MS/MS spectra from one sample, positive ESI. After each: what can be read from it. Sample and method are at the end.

{"spectrum": 1, "precursor_mz": 289.2161, "z": "1+", "mz_values": [67.0543, 81.0699, 91.0542, 93.0700, 95.0856, 105.0700, 107.0854, 109.1014, 113.0595, 119.0856, 121.1013, 131.0855, 133.1013, 135.1169, 143.0857, 145.1012, 147.1168, 157.1015, 159.1170, 171.1171, 183.1173, 197.1326, 211.1490, 243.2111, 253.1953, 271.1704, 271.2060, 289.2162], "intensity_values": [27, 46, 27, 34, 68, 46, 43, 21, 36, 21, 17, 34, 26, 23, 17, 44, 25, 19, 34, 23, 23, 24, 20, 17, 62, 34, 100, 79], "ann": ["C5H7+", "C6H9+", "C7H7+", "C7H9+", "C7H11+", "C8H9+", "C8H11+", "C8H13+", "C6H9O2+", "C9H11+", "C9H13+", "C10H11+", "C10H13+", "C10H15+", "C11H11+", "C11H13+", "C11H15+", "C12H13+", "C12H15+", "C13H15+", "", "", "C16H19+", "C18H27+", "C19H25+", "", "C19H27O+", "precursor"]}
-> Composition C19H29O2+; not identified further. Estimated probability 1.00. RT 7 s.

{"spectrum": 2, "precursor_mz": 189.1234, "z": "1+", "mz_values": [55.0545, 67.0544, 69.0699, 72.0808, 81.0698, 84.0807, 86.0964, 91.0542, 95.0856, 105.0699, 107.0854, 117.0697, 118.0862, 118.9492, 119.0855, 120.0809, 120.9648, 126.0911, 132.1017, 133.1011, 141.0658, 143.0845, 143.1174, 144.0808, 147.1168, 161.0596, 162.0546, 189.1270], "intensity_values": [13, 7, 7, 100, 9, 11, 51, 21, 9, 19, 7, 7, 16, 14, 13, 14, 14, 7, 15, 14, 9, 8, 12, 39, 8, 7, 7, 33], "ann": ["C4H7+", "C5H7+", "C5H9+", "C4H10N+", "C6H9+", "C5H10N+", "C5H12N+", "C7H7+", "C7H11+", "", "", "", "C5H12NO2+", "", "", "", "", "C7H12NO+", "C6H14NO2+", "", "C6H9N2O2+", "", "C7H15N2O+", "", "", "", "", ""]}
-> Likely formula C8H16N2O3 ([M+H]+, ion C8H17N2O3+). Estimated probability 0.97. RT 7 s.

{"spectrum": 3, "precursor_mz": 319.1903, "z": "1+", "mz_values": [67.0544, 79.0543, 81.0700, 91.0541, 93.0698, 95.0855, 97.0651, 105.0700, 107.0857, 109.0645, 109.1009, 119.0857, 121.1010, 131.0854, 133.1010, 135.0801, 145.1008, 147.1162, 157.1011, 181.1010, 209.1319, 255.1744, 265.1591, 283.1688, 283.2408, 301.1795, 301.2519, 319.1899], "intensity_values": [31, 24, 63, 38, 52, 59, 18, 43, 43, 23, 32, 55, 31, 35, 27, 22, 29, 22, 13, 13, 21, 29, 20, 55, 23, 75, 21, 100], "ann": ["C5H7+", "C6H7+", "C6H9+", "C7H7+", "C7H9+", "C7H11+", "C6H9O+", "C8H9+", "C8H11+", "C7H9O+", "C8H13+", "C9H11+", "C9H13+", "C10H11+", "C10H13+", "C9H11O+", "C11H13+", "C11H15+", "C12H13+", "", "C16H17+", "C18H23O+", "C19H21O+", "C19H23O2+", "", "C19H25O3+", "", "precursor"]}
-> Composition C19H27O4+; not identified further. Estimated probability 0.99. RT 8 s.

{"spectrum": 4, "precursor_mz": 359.3156, "z": "1+", "mz_values": [55.0546, 57.0701, 67.0543, 69.0699, 71.0856, 79.0543, 81.0699, 83.0855, 85.1011, 91.0542, 93.0699, 95.0856, 97.1013, 105.0700, 107.0856, 109.1013, 119.0858, 131.0857, 133.1012, 143.0857, 145.1016, 155.0856, 157.1009, 159.1174, 323.2375, 341.2108, 341.2480, 341.3055], "intensity_values": [25, 92, 48, 39, 75, 22, 81, 33, 31, 23, 41, 100, 34, 30, 25, 45, 31, 20, 23, 31, 26, 21, 26, 21, 36, 22, 47, 73], "ann": ["C4H7+", "C4H9+", "C5H7+", "C5H9+", "C5H11+", "C6H7+", "C6H9+", "C6H11+", "C6H13+", "", "C7H9+", "C7H11+", "C7H13+", "", "C8H11+", "C8H13+", "C9H11+", "", "", "", "", "", "", "", "", "", "", "C21H41O3+"]}
-> Tentative: MG 18:0 (C21H42O4, [M+H]+). The spectrum gives chain length, not branching or attachment site. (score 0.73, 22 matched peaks). RT 8 s.

{"spectrum": 5, "precursor_mz": 249.1849, "z": "1+", "mz_values": [55.0546, 57.0702, 67.0544, 69.0699, 79.0544, 81.0700, 83.0855, 91.0544, 93.0700, 95.0491, 95.0855, 105.0698, 107.0492, 107.0855, 109.1013, 119.0856, 121.0648, 121.1010, 133.1012, 137.0599, 143.0856, 193.1227, 203.1427, 207.1171, 220.9842, 231.1380, 231.1751, 249.1855], "intensity_values": [22, 30, 39, 17, 22, 48, 14, 27, 25, 7, 60, 20, 7, 14, 33, 19, 20, 8, 14, 15, 13, 50, 14, 7, 14, 18, 7, 100], "ann": ["C4H7+", "C4H9+", "C5H7+", "C5H9+", "C6H7+", "C6H9+", "C6H11+", "C7H7+", "C7H9+", "C6H7O+", "C7H11+", "C8H9+", "C7H7O+", "C8H11+", "C8H13+", "C9H11+", "C8H9O+", "C9H13+", "C10H13+", "C8H9O2+", "", "C12H17O2+", "C14H19O+", "", "", "", "C16H23O+", "precursor"]}
-> Likely formula C16H24O2 ([M+H]+, ion C16H25O2+). Estimated probability 0.85. RT 8 s.
Ranked candidates for C16H24O2 [M+H]+: 3',5'-Bis(tert-butyl)-4'-hydroxyacetophenone, CC(=O)c1cc(C(C)(C)C)c(O)c(C(C)(C)C)c1 0.22; 1-(3,5-ditert-butyl-2-hydroxyphenyl)ethanone, CC(=O)c1cc(C(C)(C)C)cc(C(C)(C)C)c1O 0.05; not listed 0.73

{"spectrum": 6, "precursor_mz": 113.0346, "z": "1+", "mz_values": [53.0026, 67.0543, 69.0336, 70.0288, 95.0240, 96.0080, 113.0346], "intensity_values": [3, 3, 54, 63, 6, 41, 100], "ann": ["C3HO+", "", "", "C3H4NO+", "C4H3N2O+", "C4H2NO2+", "precursor"]}
-> Composition C4H5N2O2+; not identified further. Estimated probability 1.00. RT 9 s.

{"spectrum": 7, "precursor_mz": 84.0808, "z": "1+", "mz_values": [56.0498, 57.0702, 84.0808], "intensity_values": [100, 15, 98], "ann": ["C3H6N+", "C4H9+", "precursor"]}
-> Composition C5H10N+; not identified further. Estimated probability 0.92. RT 10 s.

{"spectrum": 8, "precursor_mz": 221.1536, "z": "1+", "mz_values": [55.0545, 57.0702, 67.0544, 69.0699, 79.0541, 81.0700, 83.0855, 91.0541, 93.0700, 95.0855, 105.0700, 107.0492, 107.0855, 109.0650, 109.1011, 119.0855, 121.0647, 121.1010, 133.1013, 137.0965, 147.1173, 161.0963, 161.1325, 175.1480, 193.0991, 196.0065, 203.1071, 221.1541], "intensity_values": [26, 30, 72, 25, 33, 88, 21, 36, 24, 100, 46, 62, 31, 18, 51, 40, 33, 19, 32, 16, 19, 18, 16, 18, 17, 22, 19, 35], "ann": ["C4H7+", "C4H9+", "C5H7+", "C5H9+", "C6H7+", "C6H9+", "C6H11+", "C7H7+", "C7H9+", "C7H11+", "C8H9+", "C7H7O+", "C8H11+", "C7H9O+", "C8H13+", "C9H11+", "C8H9O+", "C9H13+", "C10H13+", "C9H13O+", "C11H15+", "C11H13O+", "C12H17+", "C13H19+", "", "", "", "precursor"]}
-> Formula only (level 4): ion C14H21O2+; adduct uncertain. RT 11 s.

{"spectrum": 9, "precursor_mz": 242.1496, "z": "1+", "mz_values": [55.0545, 57.0702, 67.0543, 69.0700, 70.0652, 72.0809, 74.0600, 81.0701, 83.0857, 84.0444, 84.0808, 86.0964, 93.0698, 95.0491, 95.0853, 98.0600, 98.0965, 99.0553, 100.0759, 121.0644, 129.0656, 141.0657, 169.1341, 197.0914, 197.1286, 197.1651, 225.1237, 242.1529], "intensity_values": [15, 24, 7, 24, 22, 27, 5, 8, 7, 66, 30, 100, 5, 6, 7, 8, 9, 5, 5, 8, 18, 6, 5, 5, 97, 6, 39, 6], "ann": ["C4H7+", "C4H9+", "C5H7+", "C5H9+", "C4H8N+", "C4H10N+", "C3H8NO+", "C6H9+", "C6H11+", "C4H6NO+", "C5H10N+", "C5H12N+", "C7H9+", "C6H7O+", "C7H11+", "C5H8NO+", "C6H12N+", "C4H7N2O+", "C5H10NO+", "C8H9O+", "C5H9N2O2+", "C6H9N2O2+", "C9H17N2O+", "C9H13N2O3+", "C10H17N2O2+", "", "C11H17N2O3+", ""]}
-> Likely formula C11H19N3O3 ([M+H]+, ion C11H20N3O3+). Estimated probability 0.72. RT 11 s.
Ranked candidates for C11H19N3O3 [M+H]+: CC(C)CC1NC(=O)C(CCC(N)=O)NC1=O 0.45; 3-(5-butan-2-yl-3,6-dioxopiperazin-2-yl)propanamide, CCC(C)C1NC(=O)C(CCC(N)=O)NC1=O (in silico) 0.07; not listed 0.48

{"spectrum": 10, "precursor_mz": 144.0655, "z": "1+", "mz_values": [55.0547, 56.0498, 70.0652, 72.0809, 84.0444, 84.0806, 98.0601, 98.0965, 102.0550, 117.0698, 126.0551, 144.0657], "intensity_values": [8, 10, 42, 6, 35, 5, 100, 75, 6, 8, 6, 23], "ann": ["C4H7+", "C3H6N+", "C4H8N+", "C4H10N+", "C4H6NO+", "", "C5H8NO+", "", "C4H8NO2+", "", "C6H8NO2+", "precursor"]}
-> Composition C6H10NO3+; not identified further. Estimated probability 0.95. RT 12 s.

{"spectrum": 11, "precursor_mz": 140.0705, "z": "1+", "mz_values": [53.0390, 55.0545, 56.0497, 67.0543, 68.0494, 69.0335, 69.0700, 70.0287, 70.0652, 79.0542, 80.0498, 84.0443, 84.0808, 93.0574, 94.0287, 94.0652, 95.0489, 95.0605, 96.0443, 96.0525, 97.0760, 98.0601, 112.0394, 112.0756, 112.0869, 122.0599, 123.0555, 140.0705], "intensity_values": [16, 9, 10, 44, 10, 8, 8, 6, 40, 5, 6, 21, 23, 5, 5, 73, 31, 23, 15, 6, 6, 32, 53, 56, 18, 71, 5, 100], "ann": ["C4H5+", "C4H7+", "C3H6N+", "C5H7+", "C4H6N+", "C4H5O+", "C5H9+", "C3H4NO+", "C4H8N+", "C6H7+", "C5H6N+", "C4H6NO+", "C5H10N+", "", "C5H4NO+", "C6H8N+", "C6H7O+", "", "C5H6NO+", "", "", "C5H8NO+", "C5H6NO2+", "C6H10NO+", "", "C7H8NO+", "", "precursor"]}
-> Composition C7H10NO2+; not identified further. Estimated probability 0.99. RT 12 s.

{"spectrum": 12, "precursor_mz": 175.1188, "z": "1+", "mz_values": [60.0559, 70.0652, 72.0808, 112.0868, 116.0706, 130.0975, 158.0923, 175.1189], "intensity_values": [43, 100, 5, 5, 35, 15, 11, 43], "ann": ["", "C4H8N+", "C4H10N+", "C5H10N3+", "C5H10NO2+", "C5H12N3O+", "C6H12N3O2+", "precursor"]}
-> [M+H]+ of Arginine (C6H14N4O2); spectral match. C(=O)(O)C(N)CCCNC(=N)N. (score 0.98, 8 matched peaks). RT 15 s.

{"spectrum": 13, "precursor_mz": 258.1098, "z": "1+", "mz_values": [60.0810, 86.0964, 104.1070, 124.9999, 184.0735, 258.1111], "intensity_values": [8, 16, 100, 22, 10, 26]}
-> Not annotated. RT 15 s.

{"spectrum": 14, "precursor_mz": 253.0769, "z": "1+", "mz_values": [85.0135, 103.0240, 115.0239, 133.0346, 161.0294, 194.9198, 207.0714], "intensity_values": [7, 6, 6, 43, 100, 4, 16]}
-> No annotation. RT 18 s.

{"spectrum": 15, "precursor_mz": 127.1230, "z": "1+", "mz_values": [58.0654, 81.0448, 84.0808, 110.0236, 127.1230], "intensity_values": [12, 4, 100, 10, 4], "ann": ["C3H8N+", "", "C5H10N+", "", "precursor"]}
-> Composition C7H15N2+; not identified further. Estimated probability 1.00. RT 18 s.

{"spectrum": 16, "precursor_mz": 156.0768, "z": "1+", "mz_values": [83.0604, 93.0448, 95.0604, 110.0713, 156.0767], "intensity_values": [8, 5, 7, 100, 15], "ann": ["C4H7N2+", "C5H5N2+", "C5H7N2+", "C5H8N3+ histidine immonium", "precursor"]}
-> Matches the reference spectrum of histidine. Formula C6H9N3O2, ion [M+H]+, structure NC(Cc1cnc[nH]1)C(=O)O. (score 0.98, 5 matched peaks). RT 20 s.

{"spectrum": 17, "precursor_mz": 126.0220, "z": "1+", "mz_values": [70.0651, 80.0495, 84.0444, 84.9598, 98.0602, 108.0114, 108.0443, 108.9955, 126.0220], "intensity_values": [3, 4, 5, 3, 7, 55, 3, 3, 100], "ann": ["", "", "", "", "", "C2H6NO2S+", "", "C2H5O3S+", "precursor"]}
-> [M+H]+ of C2H7NO3S: Taurine, NCCS(=O)(=O)O. Likely class: Organic sulfonic acids and derivatives. Estimated probability 0.98. RT 20 s.
Ranked candidates for C2H7NO3S [M+H]+: Taurine, NCCS(=O)(=O)O 0.98; not listed 0.02

{"spectrum": 18, "precursor_mz": 132.1019, "z": "1+", "mz_values": [86.0964, 87.0553, 90.0550], "intensity_values": [48, 4, 100], "ann": ["C5H12N+", "", "C3H8NO2+"]}
-> Likely formula C6H13NO2 ([M+H]+, ion C6H14NO2+). Estimated probability 0.98. RT 21 s.
Ranked candidates for C6H13NO2 [M+H]+: 2-(propan-2-ylamino)propanoic acid, CC(C)NC(C)C(=O)O 0.05; Leucine, CC(C)CC(N)C(=O)O 0.05; not listed 0.90

{"spectrum": 19, "precursor_mz": 145.0496, "z": "1+", "mz_values": [53.0390, 57.0338, 71.0492, 81.0336, 85.0284, 95.0127, 99.0441, 127.0390, 145.0496], "intensity_values": [6, 5, 28, 7, 27, 12, 100, 20, 23], "ann": ["C4H5+", "C3H5O+", "C4H7O+", "C5H5O+", "C4H5O2+", "C5H3O2+", "C5H7O2+", "C6H7O3+", "precursor"]}
-> Composition C6H9O4+; not identified further. Estimated probability 1.00. RT 25 s.

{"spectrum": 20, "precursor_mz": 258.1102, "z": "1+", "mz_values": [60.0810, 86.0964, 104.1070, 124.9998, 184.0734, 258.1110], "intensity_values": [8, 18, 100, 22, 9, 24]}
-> Unknown. RT 26 s.

{"spectrum": 21, "precursor_mz": 264.1443, "z": "1+", "mz_values": [69.0700, 85.0284, 86.0964, 87.0315, 88.0393, 98.0964, 108.0444, 114.0550, 126.0549, 128.1070, 131.0578, 164.1071, 182.1177, 200.1282, 210.1126, 218.1387, 228.1231, 246.1336, 264.1427], "intensity_values": [5, 6, 27, 20, 9, 12, 5, 6, 5, 6, 20, 4, 23, 86, 5, 21, 59, 100, 9], "ann": ["", "C4H5O2+", "C5H12N+", "", "C3H6NO2+", "C6H12N+", "", "C5H8NO2+", "C6H8NO2+", "C7H14NO+", "", "C10H14NO+", "C10H16NO2+", "C10H18NO3+", "C11H16NO3+", "C10H20NO4+", "C11H18NO4+", "C11H20NO5+", "precursor"]}
-> Level 3: related to the [M+H]+ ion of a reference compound, CC(C)CC(NC(C=O)C(O)C(O)C(O)CO)C(=O)O, with -CH2O (-30.0106 Da). Likely C11H21NO6, observed as [M+H]+. The link is tentative. RT 27 s.

{"spectrum": 22, "precursor_mz": 241.0311, "z": "1+", "mz_values": [58.0655, 74.0059, 74.0237, 76.0216, 84.0807, 120.0114, 122.0271, 142.9482, 151.9835, 153.9992, 167.0028, 177.9990, 195.0262, 241.0308], "intensity_values": [8, 40, 70, 4, 6, 100, 44, 6, 90, 9, 5, 6, 11, 49], "ann": ["", "C2H4NS+", "C2H4NO2+", "C2H6NS+", "", "C3H6NO2S+", "C3H8NO2S+", "", "C3H6NO2S2+", "C3H8NO2S2+", "", "C5H8NO2S2+", "C5H11N2O2S2+", "precursor"]}
-> [M+H]+ of Cystine (C6H12N2O4S2); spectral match. C(=O)(O)C(N)CSSCC(N)C(=O)O. RT 28 s.

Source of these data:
Organism or sample type: Mus musculus
MS platform: Q Exactive
Run details: health: healthy; distance from anus: 10 cm; time: 89 days post infection; method: C8 reverse phase, positive mode, Q Exactive ddMS2; material: small intestine tissue; setting: ileum; treatment: uninfected control
Project: Mice GIMap Small-Intestine Positive
